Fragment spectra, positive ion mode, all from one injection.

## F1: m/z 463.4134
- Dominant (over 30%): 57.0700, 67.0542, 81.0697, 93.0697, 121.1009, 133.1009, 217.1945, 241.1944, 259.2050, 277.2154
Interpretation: Assigned ions: 277.2154 C18H29O2+, 217.1945 C16H25+, 57.0700 C4H9+. Tentative composition C30H55O3+. Estimated probability 0.63. Retention 569 s.

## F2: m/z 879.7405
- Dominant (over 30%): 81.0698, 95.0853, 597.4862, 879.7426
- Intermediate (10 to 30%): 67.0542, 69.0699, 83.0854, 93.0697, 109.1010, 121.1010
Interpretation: Fragments: 597.4862 C39H65O4+, 95.0853 C7H11+, 81.0698 C6H9+. Likely formula C57H98O6 ([M+H]+, ion C57H99O6+). Estimated probability 0.93. Retention 696 s.

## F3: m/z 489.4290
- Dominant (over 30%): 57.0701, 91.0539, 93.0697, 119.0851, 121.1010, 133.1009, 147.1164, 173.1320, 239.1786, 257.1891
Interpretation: Main product ions: 239.1786 C18H23+, 133.1009 C10H13+, 57.0701 C4H9+. Tentative composition C32H57O3+. Estimated probability 0.82. Retention 581 s.

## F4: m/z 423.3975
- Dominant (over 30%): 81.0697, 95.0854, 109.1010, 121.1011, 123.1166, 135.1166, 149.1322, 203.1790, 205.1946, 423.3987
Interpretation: Assigned ions: 149.1322 C11H17+, 123.1166 C9H15+, 109.1010 C8H13+, 95.0854 C7H11+. Ion formula C31H51+; adduct and structure open. Estimated probability 0.92. Retention 651 s.

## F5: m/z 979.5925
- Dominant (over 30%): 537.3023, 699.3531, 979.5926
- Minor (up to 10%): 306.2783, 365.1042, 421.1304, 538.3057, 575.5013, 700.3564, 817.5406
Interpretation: No confident match or formula. Retention 537 s.

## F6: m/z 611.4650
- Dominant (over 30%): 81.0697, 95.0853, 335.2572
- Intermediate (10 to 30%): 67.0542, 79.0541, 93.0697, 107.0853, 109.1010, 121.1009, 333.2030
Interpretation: Fragment formulas: 335.2572 C21H35O3+, 107.0853 C8H11+, 95.0853 C7H11+, 93.0697 C7H9+, 81.0697 C6H9+, 67.0542 C5H7+. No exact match. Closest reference: DG 36:6 ([M+H]+ 613.4827), shifted by -2.0157 (-H2). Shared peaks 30, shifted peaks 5. Ion C39H63O5+, neutral C39H62O5. The formula is firmer than the structure. Retention 535 s.

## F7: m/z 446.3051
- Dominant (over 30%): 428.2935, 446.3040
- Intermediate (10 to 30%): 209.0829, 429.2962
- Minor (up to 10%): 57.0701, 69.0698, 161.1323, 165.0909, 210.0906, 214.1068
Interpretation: Peaks explained: 428.2935 C30H38NO+, 210.0906 C14H12NO+, 165.0909 C10H13O2+, 161.1323 C12H17+, 69.0698 C5H9+, 57.0701 C4H9+. C30H40NO2+ fits the precursor and fragments; [M+H]+ of C30H39NO2. Structure not assigned. Retention 584 s.

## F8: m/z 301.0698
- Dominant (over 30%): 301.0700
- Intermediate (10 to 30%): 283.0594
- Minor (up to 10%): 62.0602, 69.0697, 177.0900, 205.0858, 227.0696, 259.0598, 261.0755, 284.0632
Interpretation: Peaks explained: 283.0594 C16H11O5+, 259.0598 C14H11O5+, 227.0696 C14H11O3+. Ion formula C16H13O6+; adduct and structure open. Estimated probability 1.00. Retention 536 s.

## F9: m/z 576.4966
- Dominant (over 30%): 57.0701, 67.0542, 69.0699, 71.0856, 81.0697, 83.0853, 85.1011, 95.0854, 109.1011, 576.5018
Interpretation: Fragments: 109.1011 C8H13+, 95.0854 C7H11+, 83.0853 C6H11+, 81.0697 C6H9+, 67.0542 C5H7+, 57.0701 C4H9+. Likely formula C36H62O4 ([M+NH4]+, ion C36H66NO4+). Estimated probability 0.81. Retention 685 s.

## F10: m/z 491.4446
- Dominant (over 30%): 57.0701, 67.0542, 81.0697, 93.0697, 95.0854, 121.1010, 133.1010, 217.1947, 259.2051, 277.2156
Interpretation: Peaks explained: 259.2051 C18H27O+, 217.1947 C16H25+, 93.0697 C7H9+. Likely formula C32H58O3 ([M+H]+, ion C32H59O3+). Estimated probability 0.81. Retention 597 s.

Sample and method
Source: Alternaria
Acquired on: Q Exactive
Material: fungal culture extract
Method: C18 reverse phase, positive ESI, Q Exactive
Time: 3 weeks
Extract: ethyl acetate
Title: Chemical and Genetic Fungal Diversity
